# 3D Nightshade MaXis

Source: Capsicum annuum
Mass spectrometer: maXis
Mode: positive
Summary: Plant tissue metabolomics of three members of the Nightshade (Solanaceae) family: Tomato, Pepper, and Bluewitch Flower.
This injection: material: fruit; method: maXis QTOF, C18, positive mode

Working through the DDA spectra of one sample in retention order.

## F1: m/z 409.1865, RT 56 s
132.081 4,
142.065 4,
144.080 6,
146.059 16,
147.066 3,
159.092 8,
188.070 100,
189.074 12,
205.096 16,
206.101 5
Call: The ion is C22H25N4O4+. Likely class: Indoles and derivatives. (p = 0.99).
Assigned peaks: 205.096: C11H13N2O2+ | 188.070: C11H10NO2+ | 159.092: C10H11N2+ | 146.059: C9H8NO+ | 144.080: C10H10N+
Ranked candidates for C11H12N2O2 [2M+H]+: Tryptophan, NC(Cc1c[nH]c2ccccc12)C(=O)O 30% | other 70%

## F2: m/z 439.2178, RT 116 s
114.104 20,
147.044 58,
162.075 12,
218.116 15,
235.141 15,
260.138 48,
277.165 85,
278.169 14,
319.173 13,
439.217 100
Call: Ion C20H31N4O7+, likely [M+H]+ of C20H30N4O7; structure open. Likely class: Cinnamic acids and derivatives. (p = 0.97).
Assigned peaks: 439.217: precursor | 319.173: C15H27O7+ (loss of C5H4N4) | 260.138: C14H18N3O2+ (loss of C6H13NO5) | 162.075: C6H12NO4+ | 147.044: C9H7O2+
Ranked candidates for C20H30N4O7 [M+H]+: N=C(NCCCCNC(=O)C=Cc1ccc(O)cc1)NC1OC(CO)C(O)C(O)C1O (in silico) 15% | other 85%

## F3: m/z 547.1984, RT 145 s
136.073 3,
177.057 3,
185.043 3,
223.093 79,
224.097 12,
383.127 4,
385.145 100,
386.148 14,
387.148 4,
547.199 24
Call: Ion C22H36NaO14+, likely [M+Na]+ of C22H36O14; structure open. (p = 0.98).
Assigned peaks: 547.199: precursor | 385.145: C16H26NaO9+ (loss of C6H10O5) | 223.093: C10H16NaO4+

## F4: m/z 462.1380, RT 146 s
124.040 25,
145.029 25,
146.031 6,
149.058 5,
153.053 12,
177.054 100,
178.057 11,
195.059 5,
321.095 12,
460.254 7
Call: Ion C22H24NO10+, likely [M+H]+ of C22H23NO10; structure open. Likely class: Cinnamic acids and derivatives. (p = 0.93).
Assigned peaks: 321.095: C16H17O7+ (loss of C6H7NO3) | 177.054: C10H9O3+ | 145.029: C9H5O2+ | 124.040: C6H6NO2+
Ranked candidates for C22H23NO10 [M+H]+: COc1cc(C=CC(=O)OCC2OC(OC(=O)c3cccnc3)C(O)C(O)C2O)ccc1O (in silico) 10% | COc1cc(C=CC(=O)OCC2OC([n+]3cccc(C(=O)[O-])c3)C(O)C(O)C2O)ccc1O (in silico) 6% | other 84%

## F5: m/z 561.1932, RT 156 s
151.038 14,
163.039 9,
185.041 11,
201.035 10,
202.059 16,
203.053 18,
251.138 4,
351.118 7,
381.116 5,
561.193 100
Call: COc1ccc(C(OC2OC(CO)C(O)C(O)C2O)C(CO)Oc2ccc(C=CCO)cc2OC)cc1O or a close isomer (C26H34O12, [M+Na]+). (p = 0.98).
Assigned peaks: 561.193: precursor | 351.118: C19H20NaO5+ | 201.035: C6H10NaO6+ | 185.041: C6H10NaO5+ | 163.039: C9H7O3+ | 151.038: C8H7O3+
Ranked candidates for C26H34O12 [M+Na]+: COc1ccc(C(OC2OC(CO)C(O)C(O)C2O)C(CO)Oc2ccc(C=CCO)cc2OC)cc1O 44% | COc1cc(C(OC2OC(CO)C(O)C(O)C2O)C(CO)Oc2ccc(C=CCO)cc2OC)ccc1O 13% | COc1cc(C(O)C(COC2OC(CO)C(O)C(O)C2O)Oc2ccc(C=CCO)cc2OC)ccc1O 5% | other 38%

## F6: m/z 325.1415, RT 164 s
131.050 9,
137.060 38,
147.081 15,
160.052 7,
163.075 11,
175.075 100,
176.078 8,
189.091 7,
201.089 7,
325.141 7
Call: The ion is C20H21O4+. (p = 0.99).
Assigned peaks: 325.141: precursor | 201.089: C13H13O2+ (loss of C7H8O2) | 189.091: C12H13O2+ (loss of C8H8O2) | 175.075: C11H11O2+ (loss of C9H10O2) | 163.075: C10H11O2+ (loss of C10H10O2) | 147.081: C10H11O+ (loss of C10H10O3) | 137.060: C8H9O2+ (loss of C12H12O2) | 131.050: C9H7O+ (loss of C11H14O3)
Ranked candidates for C20H22O5 [M+H-H2O]+: COc1cc(C=CCOCC=Cc2ccc(O)c(OC)c2)ccc1O 10% | COc1cc(C2CCc3cc(C=CCO)cc(OC)c3O2)ccc1O 5% | other 85%

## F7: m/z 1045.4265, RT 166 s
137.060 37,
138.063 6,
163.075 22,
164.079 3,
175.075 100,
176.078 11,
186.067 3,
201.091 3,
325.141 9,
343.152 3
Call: No confident match or formula.

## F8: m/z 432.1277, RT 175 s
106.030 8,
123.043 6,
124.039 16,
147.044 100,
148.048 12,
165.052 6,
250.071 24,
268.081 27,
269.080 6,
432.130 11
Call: Ion C21H22NO9+, likely [M+H]+ of C21H21NO9; structure open. (p = 0.92).
Assigned peaks: 432.130: precursor | 269.080: C16H13O4+ (loss of C5H9NO5) | 268.081: C12H14NO6+ (loss of C9H8O3) | 250.071: C12H12NO5+ (loss of C9H10O4) | 147.044: C9H7O2+ | 124.039: C6H6NO2+ | 123.043: C7H7O2+
Ranked candidates for C21H21NO9 [M+H]+: O=C(C=Cc1ccc(O)cc1)OC1OC(COC(=O)c2cccnc2)C(O)C(O)C1O (in silico) 15% | O=C(C=Cc1ccc(O)cc1)OCC1OC(OC(=O)c2cccnc2)C(O)C(O)C1O (in silico) 4% | other 81%

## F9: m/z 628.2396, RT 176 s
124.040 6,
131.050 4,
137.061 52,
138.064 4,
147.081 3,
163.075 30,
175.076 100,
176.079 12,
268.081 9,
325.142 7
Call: The ion is C32H38NO12+. (p = 0.92).
Assigned peaks: 325.142: C20H21O4+ | 268.081: C12H14NO6+ | 175.076: C11H11O2+ | 163.075: C10H11O2+ | 137.061: C8H9O2+ | 131.050: C9H7O+ | 124.040: C6H6NO2+

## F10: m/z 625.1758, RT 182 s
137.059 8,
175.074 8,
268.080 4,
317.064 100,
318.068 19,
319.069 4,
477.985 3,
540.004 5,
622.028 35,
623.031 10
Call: The ion is C28H33O16+. Likely class: Flavonoids. (p = 1.00).
Assigned peaks: 317.064: C16H13O7+ | 175.074: C11H11O2+ | 137.059: C8H9O2+

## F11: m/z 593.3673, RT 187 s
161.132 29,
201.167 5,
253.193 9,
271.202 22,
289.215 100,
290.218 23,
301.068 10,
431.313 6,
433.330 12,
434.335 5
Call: The ion is C33H53O9+. Likely class: Steroids and steroid derivatives. (p = 0.98).
Assigned peaks: 433.330: C27H45O4+ (loss of C6H8O5) | 431.313: C27H43O4+ (loss of C6H10O5) | 289.215: C19H29O2+ | 253.193: C19H25+

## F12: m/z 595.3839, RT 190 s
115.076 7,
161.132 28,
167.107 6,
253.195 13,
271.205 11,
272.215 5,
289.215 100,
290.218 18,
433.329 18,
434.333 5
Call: Ion C33H55O9+, likely [M+H]+ of C33H54O9; structure open. Likely class: Steroids and steroid derivatives. (p = 0.93).
Assigned peaks: 433.329: C27H45O4+ (loss of C6H10O5) | 289.215: C19H29O2+ | 271.205: C19H27O+ | 253.195: C19H25+ | 167.107: C10H15O2+ | 115.076: C6H11O2+
